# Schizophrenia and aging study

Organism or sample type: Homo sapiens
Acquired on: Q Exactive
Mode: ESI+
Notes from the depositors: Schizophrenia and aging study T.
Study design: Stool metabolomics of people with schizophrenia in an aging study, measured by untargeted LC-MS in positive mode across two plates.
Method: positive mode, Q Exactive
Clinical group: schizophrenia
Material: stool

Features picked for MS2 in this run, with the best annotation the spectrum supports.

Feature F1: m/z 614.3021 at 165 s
253.1433 = 100% (C14H21O4+); 235.1328 = 77% (C14H19O3+); 217.1222 = 64% (C14H17O2+); 121.0649 = 26% (C8H9O+); 289.1644 = 23% (C14H25O6+); 85.0285 = 20% (C4H5O2+); 193.1227 = 15% (C12H17O2+); 271.1539 = 14% (C14H23O5+); 254.1468 = 13%; 211.1328 = 11% (C12H19O3+)
218.1255 = 11%; 147.1170 = 10% (C11H15+); 139.0757 = 10% (C8H11O2+); 236.1360 = 9%; 189.1276 = 9% (C13H17O+); 157.0859 = 9% (C8H13O3+); 167.0704 = 9% (C9H11O3+); 71.0493 = 8% (C4H7O+)
ID: C26H48NO15+; most likely C26H44O15 as [M+NH4]+. No structure assigned. Likely class: Fatty Acyls.

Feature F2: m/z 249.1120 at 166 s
249.1120 = 100% (precursor); 159.0804 = 29% (C11H11O+); 80.0496 = 26%; 187.0756 = 21% (C12H11O2+); 131.0858 = 15% (C10H11+); 59.0496 = 14% (C3H7O+); 204.0782 = 12% (C12H12O3+•); 189.0913 = 10% (C12H13O2+); 129.0700 = 9% (C10H9+); 161.0961 = 8% (C11H13O+)
231.1016 = 7% (C14H15O3+); 171.0805 = 7% (C12H11O+); 157.0648 = 6% (C11H9O+); 69.0702 = 5% (C5H9+); 216.0782 = 4% (C13H12O3+•); 170.0727 = 4% (C12H10O+•); 219.1017 = 4% (C13H15O3+); 199.0760 = 4% (C13H11O2+)
ID: Ion formula C14H17O4+; adduct and structure open.

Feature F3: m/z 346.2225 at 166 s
265.1436 = 100% (C15H21O4+); 209.1175 = 75%; 204.0634 = 75%; 222.0737 = 43%; 86.0964 = 43%; 99.0442 = 40% (C5H7O2+); 125.0601 = 33% (C7H9O2+); 109.0650 = 31% (C7H9O+); 295.1907 = 26%; 155.1070 = 24% (C9H15O2+)
72.0812 = 24%; 183.1022 = 24% (C10H15O3+); 283.1545 = 23% (C15H23O5+); 95.0856 = 23% (C7H11+); 137.0966 = 23% (C9H13O+); 121.1015 = 21% (C9H13+); 247.1334 = 21% (C15H19O3+); 101.0599 = 21% (C5H9O2+)
ID: Ion formula C17H32NO6+; adduct and structure open.

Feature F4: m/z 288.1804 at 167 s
270.1697 = 100% (C14H24NO4+); 252.1592 = 59% (C14H22NO3+); 62.0604 = 55% (C2H8NO+); 209.1539 = 46% (C13H21O2+); 207.1381 = 37% (C13H19O2+); 90.9766 = 34%; 253.1434 = 32% (C14H21O4+); 225.1489 = 25% (C13H21O3+); 227.1642 = 25% (C13H23O3+); 141.0916 = 19% (C8H13O2+)
101.0600 = 17% (C5H9O2+); 99.0442 = 17% (C5H7O2+); 149.0966 = 17% (C10H13O+); 288.1808 = 16% (precursor); 271.1741 = 16%; 217.1226 = 15% (C14H17O2+); 191.1431 = 14% (C13H19O+); 125.0964 = 14% (C8H13O+)
ID: C14H26NO5+; most likely C14H25NO5 as [M+H]+. No structure assigned.

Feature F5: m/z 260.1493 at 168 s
183.1018 = 100% (C10H15O3+); 207.1017 = 97% (C12H15O3+); 243.1226 = 58% (C12H19O5+); 179.1068 = 51% (C11H15O2+); 143.1068 = 48% (C8H15O2+); 109.1012 = 47% (C8H13+); 123.0805 = 44% (C8H11O+); 99.0440 = 34% (C5H7O2+); 165.0910 = 32% (C10H13O2+); 225.1118 = 31% (C12H17O4+)
127.1119 = 30% (C8H15O+); 227.1641 = 29%; 119.0857 = 28% (C9H11+); 125.0963 = 27% (C8H13O+); 209.1539 = 24%; 161.0960 = 23% (C11H13O+); 147.0807 = 22% (C10H11O+); 151.1119 = 20% (C10H15O+)
ID: Ion formula C12H22NO5+; adduct and structure open.
